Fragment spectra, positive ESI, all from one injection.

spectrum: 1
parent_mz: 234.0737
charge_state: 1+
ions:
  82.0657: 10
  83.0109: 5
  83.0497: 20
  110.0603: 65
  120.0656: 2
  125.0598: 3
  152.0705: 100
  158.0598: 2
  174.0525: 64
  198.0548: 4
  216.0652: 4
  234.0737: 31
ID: Likely formula C10H13NO4 ([M+Na]+, ion C10H13NNaO4+). Estimated probability 0.98. Eluted at 518 s.
Annotated peaks: m/z 82.0657 C5H8N+ | m/z 83.0109 C2H4NaO2+ | m/z 83.0497 C5H7O+ | m/z 110.0603 C6H8NO+ | m/z 152.0705 C8H10NO2+ | m/z 174.0525 C8H9NNaO2+ | m/z 234.0737 C10H13NNaO4+ precursor

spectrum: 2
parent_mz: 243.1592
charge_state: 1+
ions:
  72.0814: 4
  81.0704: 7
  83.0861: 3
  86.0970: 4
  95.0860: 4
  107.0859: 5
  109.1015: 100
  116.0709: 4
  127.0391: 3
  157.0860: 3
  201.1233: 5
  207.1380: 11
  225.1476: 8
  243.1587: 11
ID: Likely formula C13H22O4 ([M+H]+, ion C13H23O4+). Estimated probability 0.88. Eluted at 500 s.
Annotated peaks: m/z 81.0704 C6H9+ | m/z 107.0859 C8H11+ | m/z 109.1015 C8H13+ | m/z 207.1380 C13H19O2+ | m/z 243.1587 C13H23O4+ precursor

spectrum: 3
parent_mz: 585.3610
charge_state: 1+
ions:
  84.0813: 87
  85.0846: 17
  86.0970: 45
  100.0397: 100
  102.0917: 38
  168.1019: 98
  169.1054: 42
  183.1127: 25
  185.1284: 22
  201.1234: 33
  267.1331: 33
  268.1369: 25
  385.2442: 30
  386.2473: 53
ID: Likely formula C27H48N6O8 ([M+H]+, ion C27H49N6O8+). Likely class: Macrolactams. Estimated probability 0.95. Eluted at 507 s.
Annotated peaks: m/z 84.0813 C5H10N+ | m/z 86.0970 C5H12N+ | m/z 100.0397 C4H6NO2+ | m/z 102.0917 C5H12NO+ | m/z 168.1019 C9H14NO2+ | m/z 183.1127 C9H15N2O2+ | m/z 185.1284 C9H17N2O2+ | m/z 201.1234 C9H17N2O3+ | m/z 267.1331 C11H17N5O3+• | m/z 385.2442 C18H33N4O5+
Ranked candidates for C27H48N6O8 [M+H]+: dehydroxynocardamine, O=C1CCC(O)=NCCCCCN=C(O)CCC(O)=NCCCCCN(O)C(=O)CCC(O)=NCCCCCN1O (30%) | O=C1CCC(=O)NCCCCCN(O)C(=O)CCC(=O)NCCCCCNC(=O)CCC(=O)N(O)CCCCCN1 (in silico) (9%) | none of these (61%)

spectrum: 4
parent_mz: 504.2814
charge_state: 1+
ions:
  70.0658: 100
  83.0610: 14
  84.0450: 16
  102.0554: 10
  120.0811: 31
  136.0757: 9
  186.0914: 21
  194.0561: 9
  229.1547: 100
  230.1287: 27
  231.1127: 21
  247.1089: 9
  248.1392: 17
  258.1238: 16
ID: Likely formula C25H37N5O6 ([M+H]+, ion C25H38N5O6+). Estimated probability 0.96. Eluted at 496 s.
Annotated peaks: m/z 70.0658 C4H8N+ | m/z 83.0610 C4H7N2+ | m/z 84.0450 C4H6NO+ | m/z 102.0554 C4H8NO2+ | m/z 120.0811 C8H10N+ | m/z 136.0757 C8H10NO+ | m/z 186.0914 C12H12NO+ | m/z 194.0561 C8H8N3O3+ | m/z 229.1547 C11H21N2O3+ | m/z 230.1287 C13H16N3O+ | m/z 231.1127 C13H15N2O2+ | m/z 247.1089 C13H15N2O3+ | m/z 248.1392 C13H18N3O2+ | m/z 258.1238 C14H16N3O2+

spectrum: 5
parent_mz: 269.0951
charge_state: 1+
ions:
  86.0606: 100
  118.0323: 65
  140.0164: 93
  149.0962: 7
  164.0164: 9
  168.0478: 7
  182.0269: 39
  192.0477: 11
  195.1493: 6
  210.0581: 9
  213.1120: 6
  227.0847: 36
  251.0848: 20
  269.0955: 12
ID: Likely formula C12H16N2O3S ([M+H]+, ion C12H17N2O3S+). Estimated probability 0.93. Eluted at 519 s.
Annotated peaks: m/z 86.0606 C4H8NO+ | m/z 118.0323 C4H8NOS+ | m/z 140.0164 C6H6NOS+ | m/z 149.0962 C10H13O+ | m/z 164.0164 C8H6NOS+ | m/z 168.0478 C8H10NOS+ | m/z 182.0269 C8H8NO2S+ | m/z 192.0477 C10H10NOS+ | m/z 210.0581 C10H12NO2S+ | m/z 227.0847 C10H15N2O2S+ | m/z 251.0848 C12H15N2O2S+ | m/z 269.0955 C12H17N2O3S+ precursor
Ranked candidates for C12H16N2O3S [M+H]+: CC(=O)NCCSc1cc(NC(C)=O)ccc1O (in silico) (23%) | none of these (77%)

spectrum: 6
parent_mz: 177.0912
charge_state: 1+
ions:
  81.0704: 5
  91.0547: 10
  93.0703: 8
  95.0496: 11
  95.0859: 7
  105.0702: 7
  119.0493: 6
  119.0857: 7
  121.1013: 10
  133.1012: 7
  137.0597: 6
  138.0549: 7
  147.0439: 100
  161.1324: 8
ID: Ion formula C11H13O2+; adduct and structure open. Estimated probability 1.00. Eluted at 513 s.
Annotated peaks: m/z 81.0704 C6H9+ | m/z 91.0547 C7H7+ | m/z 93.0703 C7H9+ | m/z 95.0496 C6H7O+ | m/z 95.0859 C7H11+ | m/z 105.0702 C8H9+ | m/z 119.0493 C8H7O+ | m/z 119.0857 C9H11+ | m/z 121.1013 C9H13+ | m/z 133.1012 C10H13+ | m/z 137.0597 C8H9O2+ | m/z 147.0439 C9H7O2+
Ranked candidates for C11H14O3 [M+H-H2O]+: Methoxyeugenol, C=CCc1cc(OC)c(O)c(OC)c1 (15%) | none of these (85%)

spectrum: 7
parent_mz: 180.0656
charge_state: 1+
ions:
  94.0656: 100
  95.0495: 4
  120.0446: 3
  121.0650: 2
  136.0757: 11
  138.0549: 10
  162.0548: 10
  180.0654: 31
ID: [M+H]+ of 4-Acetamidobenzoic acid (C9H9NO3); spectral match. c1(C(=O)O)ccc(NC(C)=O)cc1. Belongs to Benzene and substituted derivatives. Eluted at 512 s.
Annotated peaks: m/z 94.0656 C6H8N+ | m/z 120.0446 C7H6NO+ | m/z 136.0757 C8H10NO+ | m/z 138.0549 C7H8NO2+ | m/z 162.0548 C9H8NO2+ | m/z 180.0654 C9H10NO3+ precursor

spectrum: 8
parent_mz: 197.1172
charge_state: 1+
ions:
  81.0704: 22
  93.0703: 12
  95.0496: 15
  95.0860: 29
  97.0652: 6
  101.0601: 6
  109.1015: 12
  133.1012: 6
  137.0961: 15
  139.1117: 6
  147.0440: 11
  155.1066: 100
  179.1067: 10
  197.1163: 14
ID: Ion formula C11H17O3+; adduct and structure open. Estimated probability 1.00. Eluted at 519 s.
Annotated peaks: m/z 81.0704 C6H9+ | m/z 93.0703 C7H9+ | m/z 95.0496 C6H7O+ | m/z 95.0860 C7H11+ | m/z 97.0652 C6H9O+ | m/z 101.0601 C5H9O2+ | m/z 109.1015 C8H13+ | m/z 133.1012 C10H13+ | m/z 137.0961 C9H13O+ | m/z 139.1117 C9H15O+ | m/z 155.1066 C9H15O2+ | m/z 179.1067 C11H15O2+ | m/z 197.1163 C11H17O3+ precursor

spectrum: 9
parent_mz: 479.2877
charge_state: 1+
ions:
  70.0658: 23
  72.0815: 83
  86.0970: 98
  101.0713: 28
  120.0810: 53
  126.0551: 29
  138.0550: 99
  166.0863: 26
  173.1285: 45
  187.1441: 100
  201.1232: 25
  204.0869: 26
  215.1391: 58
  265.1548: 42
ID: Likely formula C24H38N4O6 ([M+H]+, ion C24H39N4O6+). Likely class: Polypeptides. Estimated probability 0.96. Eluted at 500 s.
Annotated peaks: m/z 70.0658 C4H8N+ | m/z 72.0815 C4H10N+ | m/z 86.0970 C5H12N+ | m/z 101.0713 C4H9N2O+ | m/z 120.0810 C8H10N+ | m/z 126.0551 C6H8NO2+ | m/z 138.0550 C7H8NO2+ | m/z 166.0863 C9H12NO2+ | m/z 173.1285 C8H17N2O2+ | m/z 187.1441 C9H19N2O2+ | m/z 201.1232 C9H17N2O3+ | m/z 204.0869 C8H14NO5+ | m/z 215.1391 C10H19N2O3+ | m/z 265.1548 C14H21N2O3+

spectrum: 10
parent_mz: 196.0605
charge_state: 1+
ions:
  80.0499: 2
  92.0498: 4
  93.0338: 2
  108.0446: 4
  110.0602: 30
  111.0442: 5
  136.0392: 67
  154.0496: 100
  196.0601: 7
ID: Ion formula C9H10NO4+; adduct and structure open. Likely class: Benzene and substituted derivatives. Estimated probability 1.00. Eluted at 503 s.
Annotated peaks: m/z 110.0602 C6H8NO+ | m/z 111.0442 C6H7O2+ | m/z 136.0392 C7H6NO2+ | m/z 154.0496 C7H8NO3+ | m/z 196.0601 C9H10NO4+ precursor

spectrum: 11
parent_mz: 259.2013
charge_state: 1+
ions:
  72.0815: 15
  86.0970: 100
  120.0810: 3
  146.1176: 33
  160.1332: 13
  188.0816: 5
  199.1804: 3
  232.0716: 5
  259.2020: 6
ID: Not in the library, but it fragments like H-Leu-Ile-OH (CCC(C)C(NC(=O)C(N)CC(C)C)C(=O)O) offset by +14.0157 = +CH2. Likely C13H26N2O3, observed as [M+H]+. Likely change: one more CH2 (methylated form or homolog). The formula is firmer than the structure. Eluted at 497 s.
Annotated peaks: m/z 72.0815 C4H10N+ | m/z 86.0970 C5H12N+ | m/z 120.0810 C8H10N+ | m/z 146.1176 C7H16NO2+ | m/z 160.1332 C8H18NO2+ | m/z 199.1804 C11H23N2O+ | m/z 259.2020 C13H27N2O3+ precursor

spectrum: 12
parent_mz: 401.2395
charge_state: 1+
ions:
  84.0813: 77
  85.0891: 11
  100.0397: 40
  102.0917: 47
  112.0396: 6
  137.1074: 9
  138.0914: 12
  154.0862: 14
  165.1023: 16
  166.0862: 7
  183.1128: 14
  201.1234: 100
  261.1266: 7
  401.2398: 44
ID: Putatively Bisucaberin (C18H32N4O6, [M+H]+): O=C1CCC(=O)N(O)CCCCCNC(=O)CCC(=O)N(O)CCCCCN1. Compound class: Phenylpropanoids and polyketides / Macrolactams. Eluted at 511 s.
Annotated peaks: m/z 84.0813 C5H10N+ | m/z 100.0397 C4H6NO2+ | m/z 102.0917 C5H12NO+ | m/z 112.0396 C5H6NO2+ | m/z 137.1074 C8H13N2+ | m/z 138.0914 C8H12NO+ | m/z 154.0862 C8H12NO2+ | m/z 165.1023 C9H13N2O+ | m/z 166.0862 C9H12NO2+ | m/z 183.1128 C9H15N2O2+ | m/z 201.1234 C9H17N2O3+ | m/z 401.2398 C18H33N4O6+ precursor

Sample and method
Organism: Streptomyces scabies
Instrument: Q Exactive
This injection: medium: OBA; extract: methanol; genotype: knockout
Dataset: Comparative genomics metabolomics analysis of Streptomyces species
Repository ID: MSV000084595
